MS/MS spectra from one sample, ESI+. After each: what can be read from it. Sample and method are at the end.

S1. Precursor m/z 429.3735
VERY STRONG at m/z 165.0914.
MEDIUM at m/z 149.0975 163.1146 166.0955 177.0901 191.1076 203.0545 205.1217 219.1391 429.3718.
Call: The ion is C29H49O2+. Estimated probability 0.99. Retention 11.1 min.
Annotated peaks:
429.3718 precursor
219.1391 C14H19O2+
191.1076 C12H15O2+
165.0914 C10H13O2+
149.0975 C10H13O+

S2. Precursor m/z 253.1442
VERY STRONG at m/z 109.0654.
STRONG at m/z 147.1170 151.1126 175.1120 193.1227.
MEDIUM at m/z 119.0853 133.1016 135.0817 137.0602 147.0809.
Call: The ion is C14H21O4+. Estimated probability 1.00. Retention 4.5 min.
Annotated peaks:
193.1227 C12H17O2+
175.1120 C12H15O+
151.1126 C10H15O+
147.1170 C11H15+
147.0809 C10H11O+
137.0602 C8H9O2+
135.0817 C9H11O+
133.1016 C10H13+
119.0853 C9H11+
109.0654 C7H9O+

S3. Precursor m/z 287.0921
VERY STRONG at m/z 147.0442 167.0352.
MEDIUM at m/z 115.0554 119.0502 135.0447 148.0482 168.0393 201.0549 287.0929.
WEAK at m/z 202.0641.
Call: Ion C16H15O5+, likely [M+H]+ of C16H14O5; structure open. Estimated probability 0.92. Retention 5.7 min.
Annotated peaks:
287.0929 precursor
201.0549 C12H9O3+
167.0352 C8H7O4+
147.0442 C9H7O2+
135.0447 C8H7O2+
119.0502 C8H7O+
115.0554 C9H7+
Chance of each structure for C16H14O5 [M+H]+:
0.24 Sakuranetin, COc1cc(O)c2c(c1)OC(c1ccc(O)cc1)CC2=O
0.03 Helichrysetin, COc1cc(O)cc(O)c1C(=O)C=Cc1ccc(O)cc1
0.73 none of these

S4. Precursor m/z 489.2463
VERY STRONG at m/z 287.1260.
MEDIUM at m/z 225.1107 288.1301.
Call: Ion C25H38NaO8+, likely [M+Na]+ of C25H38O8; structure open. Estimated probability 0.93. Retention 4.5 min.
Annotated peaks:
287.1260 C15H20NaO4+
225.1107 C10H18NaO4+

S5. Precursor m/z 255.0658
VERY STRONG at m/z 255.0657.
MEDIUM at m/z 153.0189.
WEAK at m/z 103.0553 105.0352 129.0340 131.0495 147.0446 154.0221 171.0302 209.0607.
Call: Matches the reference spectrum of Chrysin. Formula C15H10O4, ion [M+H]+, structure O=c1cc(-c2ccccc2)oc2cc(O)cc(O)c12. Alternative with the same formula: 7,4'-Dihydroxyflavone (O=c1cc(-c2ccc(O)cc2)oc2cc(O)ccc12). Retention 5.7 min.
Annotated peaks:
255.0657 precursor
209.0607 C14H9O2+
153.0189 C7H5O4+
147.0446 C9H7O2+
129.0340 C9H5O+
103.0553 C8H7+

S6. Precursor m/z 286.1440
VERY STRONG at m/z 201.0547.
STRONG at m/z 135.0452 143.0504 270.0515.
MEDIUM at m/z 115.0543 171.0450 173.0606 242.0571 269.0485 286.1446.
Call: The ion is C17H20NO3+. Likely class: Benzodioxoles. Estimated probability 1.00. Retention 6.0 min.
Annotated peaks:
286.1446 precursor
201.0547 C12H9O3+
173.0606 C11H9O2+
171.0450 C11H7O2+
143.0504 C10H7O+
135.0452 C8H7O2+
115.0543 C9H7+

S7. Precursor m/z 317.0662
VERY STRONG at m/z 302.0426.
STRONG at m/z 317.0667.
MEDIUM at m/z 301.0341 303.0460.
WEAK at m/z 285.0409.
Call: The ion is C16H13O7+. Estimated probability 1.00. Retention 5.0 min.
Annotated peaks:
317.0667 precursor
302.0426 C15H10O7+•
285.0409 C15H9O6+

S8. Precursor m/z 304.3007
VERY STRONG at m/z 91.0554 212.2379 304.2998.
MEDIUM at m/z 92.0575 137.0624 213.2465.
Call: Benzododecinium, CCCCCCCCCCCC[N+](C)(C)Cc1ccccc1 or a close isomer (C21H38N, [M]+). Estimated probability 0.97. Retention 6.9 min.
Annotated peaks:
304.2998 precursor
212.2379 C14H30N+
91.0554 C7H7+
Chance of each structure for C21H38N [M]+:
0.97 Benzododecinium, CCCCCCCCCCCC[N+](C)(C)Cc1ccccc1
0.03 none of these

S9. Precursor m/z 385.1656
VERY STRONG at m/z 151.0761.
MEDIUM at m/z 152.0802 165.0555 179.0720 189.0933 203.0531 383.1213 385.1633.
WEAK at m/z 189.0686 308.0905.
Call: The ion is C22H25O6+. This ion alone may not settle the call. Estimated probability 0.97. Retention 5.0 min.
Annotated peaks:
385.1633 precursor
179.0720 C10H11O3+
165.0555 C9H9O3+
151.0761 C9H11O2+

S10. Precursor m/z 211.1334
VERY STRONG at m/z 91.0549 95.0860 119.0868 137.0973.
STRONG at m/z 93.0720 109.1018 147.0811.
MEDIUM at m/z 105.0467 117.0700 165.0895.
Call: The ion is C12H19O3+. Estimated probability 1.00. Retention 5.6 min.
Annotated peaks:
147.0811 C10H11O+
137.0973 C9H13O+
119.0868 C9H11+
117.0700 C9H9+
109.1018 C8H13+
95.0860 C7H11+
91.0549 C7H7+

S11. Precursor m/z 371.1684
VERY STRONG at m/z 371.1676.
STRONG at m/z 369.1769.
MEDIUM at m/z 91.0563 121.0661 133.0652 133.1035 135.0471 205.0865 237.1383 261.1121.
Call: Not annotated. Retention 4.3 min.

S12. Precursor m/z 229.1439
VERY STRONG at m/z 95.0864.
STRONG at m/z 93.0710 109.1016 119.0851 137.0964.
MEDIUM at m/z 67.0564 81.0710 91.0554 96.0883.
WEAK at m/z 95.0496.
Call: The ion is C12H21O4+. This ion alone may not settle the call. Estimated probability 0.98. Retention 5.6 min.
Annotated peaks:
137.0964 C9H13O+
119.0851 C9H11+
109.1016 C8H13+
95.0864 C7H11+
95.0496 C6H7O+
93.0710 C7H9+
91.0554 C7H7+
81.0710 C6H9+

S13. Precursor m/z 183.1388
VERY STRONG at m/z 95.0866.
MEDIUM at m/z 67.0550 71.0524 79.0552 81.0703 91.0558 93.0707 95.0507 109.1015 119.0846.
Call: The ion is C11H19O2+. Estimated probability 1.00. Retention 5.6 min.
Annotated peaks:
109.1015 C8H13+
95.0866 C7H11+
93.0707 C7H9+
81.0703 C6H9+
79.0552 C6H7+
67.0550 C5H7+

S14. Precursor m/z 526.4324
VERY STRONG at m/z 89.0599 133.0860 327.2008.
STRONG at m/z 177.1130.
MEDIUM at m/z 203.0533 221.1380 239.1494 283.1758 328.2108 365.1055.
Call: Ion C27H60NO8+, likely [M+NH4]+ of C27H56O8; structure open. Estimated probability 0.98. Retention 8.1 min.
Annotated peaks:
283.1758 C12H27O7+
239.1494 C10H23O6+
Chance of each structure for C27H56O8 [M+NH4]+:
0.19 CCCCCCCCCCCCCOCCOCCOCCOCCOCCOCCOCCO
0.10 CCCCCCCCCCCC(C)OCCOCCOCCOCCOCCOCCOCCO (in silico)
0.71 none of these

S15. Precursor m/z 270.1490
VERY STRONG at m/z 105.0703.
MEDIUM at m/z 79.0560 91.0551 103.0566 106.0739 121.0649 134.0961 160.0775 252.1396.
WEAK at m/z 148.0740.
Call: The ion is C17H20NO2+. Estimated probability 1.00. Retention 4.3 min.
Annotated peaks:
252.1396 C17H18NO+
134.0961 C9H12N+
121.0649 C8H9O+
105.0703 C8H9+
91.0551 C7H7+

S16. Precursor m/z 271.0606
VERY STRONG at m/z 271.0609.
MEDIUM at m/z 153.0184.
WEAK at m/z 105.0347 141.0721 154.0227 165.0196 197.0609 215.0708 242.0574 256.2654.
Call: Galangin, C15H10O5, [M+H]+, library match (level 2). SMILES c1(O)c(-c2ccccc2)oc2cc(O)cc(O)c2c1=O. Retention 5.8 min.
Annotated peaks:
271.0609 precursor
242.0574 C14H10O4+•
215.0708 C13H11O3+
197.0609 C13H9O2+
165.0196 C8H5O4+
153.0184 C7H5O4+
105.0347 C7H5O+

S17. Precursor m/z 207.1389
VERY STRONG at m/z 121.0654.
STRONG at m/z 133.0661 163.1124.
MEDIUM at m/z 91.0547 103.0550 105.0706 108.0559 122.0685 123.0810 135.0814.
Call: Ion C13H19O2+, likely [M+H]+ of C13H18O2; structure open. Estimated probability 0.91. Retention 4.6 min.
Annotated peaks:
163.1124 C11H15O+
135.0814 C9H11O+
133.0661 C9H9O+
123.0810 C8H11O+
121.0654 C8H9O+
105.0706 C8H9+
103.0550 C8H7+
91.0547 C7H7+

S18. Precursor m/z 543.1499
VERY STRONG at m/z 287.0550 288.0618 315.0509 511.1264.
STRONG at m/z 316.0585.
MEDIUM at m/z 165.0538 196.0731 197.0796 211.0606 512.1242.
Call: Unassigned. Retention 6.3 min.

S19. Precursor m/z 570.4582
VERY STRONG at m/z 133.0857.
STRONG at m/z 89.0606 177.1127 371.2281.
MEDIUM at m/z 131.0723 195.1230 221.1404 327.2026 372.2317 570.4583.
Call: Ion C29H64NO9+, likely [M+NH4]+ of C29H60O9; structure open. Estimated probability 0.93. Retention 8.1 min.
Annotated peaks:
570.4583 precursor
371.2281 C16H35O9+
327.2026 C14H31O8+
195.1230 C8H19O5+
177.1127 C8H17O4+
133.0857 C6H13O3+
89.0606 C4H9O2+
Chance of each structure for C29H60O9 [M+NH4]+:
0.26 CCCCCCCCCCCC(C)OCCOCCOCCOCCOCCOCCOCCOCCO
0.14 CCCCCCCCCCCCCOCCOCCOCCOCCOCCOCCOCCOCCO
0.04 CCCCCCCCCCC(CC)OCCOCCOCCOCCOCCOCCOCCOCCO (in silico)
0.03 CCCCCCC(CCCCCC)OCCOCCOCCOCCOCCOCCOCCOCCO (in silico)
0.53 none of these

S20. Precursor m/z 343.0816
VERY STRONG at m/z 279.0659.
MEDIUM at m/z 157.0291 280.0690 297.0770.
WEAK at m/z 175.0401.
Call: The ion is C18H15O7+. Estimated probability 0.99. Retention 5.3 min.
Annotated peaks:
297.0770 C17H13O5+
279.0659 C17H11O4+
175.0401 C10H7O3+

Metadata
Source given for the study: food metagenome
Acquired on: maXis
Preparation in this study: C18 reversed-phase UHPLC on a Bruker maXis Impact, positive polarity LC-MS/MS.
Setting: food
Material: corsican honey
Method: maXis Impact C18 RP-UHPLC positive mode
Data set: GFOP CMI workshop test data
Keywords: CMI workshop
